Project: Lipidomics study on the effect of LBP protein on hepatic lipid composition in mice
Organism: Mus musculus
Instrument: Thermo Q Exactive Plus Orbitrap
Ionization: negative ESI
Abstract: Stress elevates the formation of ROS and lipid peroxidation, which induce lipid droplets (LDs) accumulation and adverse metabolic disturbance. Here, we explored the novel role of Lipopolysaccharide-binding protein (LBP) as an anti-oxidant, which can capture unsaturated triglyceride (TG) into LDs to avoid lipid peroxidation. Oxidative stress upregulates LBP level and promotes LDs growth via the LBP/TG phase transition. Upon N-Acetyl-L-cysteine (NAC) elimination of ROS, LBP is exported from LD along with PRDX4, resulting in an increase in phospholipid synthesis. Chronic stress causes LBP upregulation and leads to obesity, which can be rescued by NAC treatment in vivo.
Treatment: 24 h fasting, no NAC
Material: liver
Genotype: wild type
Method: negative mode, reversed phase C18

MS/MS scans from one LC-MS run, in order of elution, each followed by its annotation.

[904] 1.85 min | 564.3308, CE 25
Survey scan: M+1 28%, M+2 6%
224.0692 3
279.2327 100 C18H31O2-
504.3094 59 C25H47NO7P- loss of C2H4O2
LPC 18:2, C26H50NO7P, [M+HCOO]-; lysophosphatidylcholine by its class-specific fragments.

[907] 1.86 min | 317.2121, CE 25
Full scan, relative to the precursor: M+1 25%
99.9249 1
109.0652 2 C7H9O-
113.0233 1
129.0544 2
153.1273 2
163.1484 3 C12H19- loss of C8H10O3
175.1475 2
203.1808 4 C15H23- loss of C5H6O3
215.1803 2 C16H23- loss of C4H6O3
239.1648 1 C14H23O3- loss of C6H6
255.1713 1
255.2089 1
271.2063 2 C19H27O- loss of CH2O2
273.2222 8 C19H29O- loss of CO2
297.0604 1
299.2018 4 C20H27O2- loss of H2O
301.2258 3
317.2120 100 C20H29O3- (precursor)
Ion formula C20H29O3-; adduct and structure open. Estimated probability 1.00.

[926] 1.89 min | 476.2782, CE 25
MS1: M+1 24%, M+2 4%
196.0375 6 C5H11NO5P-
279.2328 100 C18H31O2- loss of C5H12NO5P
476.2782 25 C23H43NO7P- (precursor)
C23H43NO7P-; most likely C23H44NO7P as [M-H]-. No structure assigned. Estimated probability 1.00.

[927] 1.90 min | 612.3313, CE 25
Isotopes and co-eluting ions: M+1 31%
224.0694 6 C7H15NO5P-
229.1956 4 C17H25-
242.0799 7 C7H17NO6P-
283.2430 32 C21H31-
327.2328 100 C22H31O2-
552.3098 75 C29H47NO7P- loss of C2H4O2
LPC 22:6, C30H50NO7P, [M+HCOO]-; lysophosphatidylcholine by its class-specific fragments.

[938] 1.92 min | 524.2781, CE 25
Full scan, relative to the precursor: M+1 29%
196.0374 9 C5H11NO5P-
214.0482 12 C5H13NO6P-
229.1956 7 C17H25-
283.2432 45 C21H31-
327.2329 100 C22H31O2- loss of C5H12NO5P
524.2784 27 C27H43NO7P- (precursor)
Fragments are those of a lysophosphatidylethanolamine. Mass fits LPE 22:6, C27H44NO7P, as [M-H]-.

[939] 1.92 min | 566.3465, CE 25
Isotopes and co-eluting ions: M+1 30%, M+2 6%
281.2484 100 C18H33O2-
506.3247 50 C25H49NO7P- loss of C2H4O2
C27H53NO9P-; most likely C26H52NO7P as [M+HCOO]-. No structure assigned. Estimated probability 0.99.

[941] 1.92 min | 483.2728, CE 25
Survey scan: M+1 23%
152.9950 16 C3H6O5P-
227.0320 7 C6H12O7P-
255.2328 100 C16H31O2-
256.2361 12
257.2390 9
258.2418 7
483.2692 89 C22H44O9P- (precursor)
Level 3: LPG 16:0 | C22H45O9P | [M-H]-.

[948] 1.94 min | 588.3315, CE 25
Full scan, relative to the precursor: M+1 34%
224.0683 3
242.0792 4 C7H17NO6P-
259.2428 6 C19H31-
303.2327 100 C20H31O2-
528.3096 48 C27H47NO7P- loss of C2H4O2
[M+HCOO]- of LPC 20:4, C28H50NO7P (rule-based lipid annotation).

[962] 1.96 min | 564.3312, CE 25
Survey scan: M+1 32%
279.2328 100 C18H31O2-
504.3097 61 C25H47NO7P- loss of C2H4O2
Fragments are those of a lysophosphatidylcholine. Mass fits LPC 18:2, C26H50NO7P, as [M+HCOO]-.

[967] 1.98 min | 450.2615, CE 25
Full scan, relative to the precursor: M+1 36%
196.0376 10 C5H11NO5P-
214.0479 5 C5H13NO6P-
253.2171 100 C16H29O2- loss of C5H12NO5P
282.2527 5
450.2639 39 C21H41NO7P- (precursor)
Lipid: LPE 16:1 (C21H42NO7P, [M-H]-). The chain is known only by its carbons and double bonds.

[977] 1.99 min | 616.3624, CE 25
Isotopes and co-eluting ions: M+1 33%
224.0692 3
226.8848 3
242.0802 4
331.2641 100 C22H35O2-
556.3411 55 C29H51NO7P- loss of C2H4O2
lysophosphatidylcholine; LPC 22:4; C30H54NO7P; [M+HCOO]-.

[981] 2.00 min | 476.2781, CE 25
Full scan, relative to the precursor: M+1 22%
196.0378 5 C5H11NO5P-
279.2330 100 C18H31O2- loss of C5H12NO5P
476.2786 23 C23H43NO7P- (precursor)
C23H43NO7P-; most likely C23H44NO7P as [M-H]-. No structure assigned. Estimated probability 1.00.
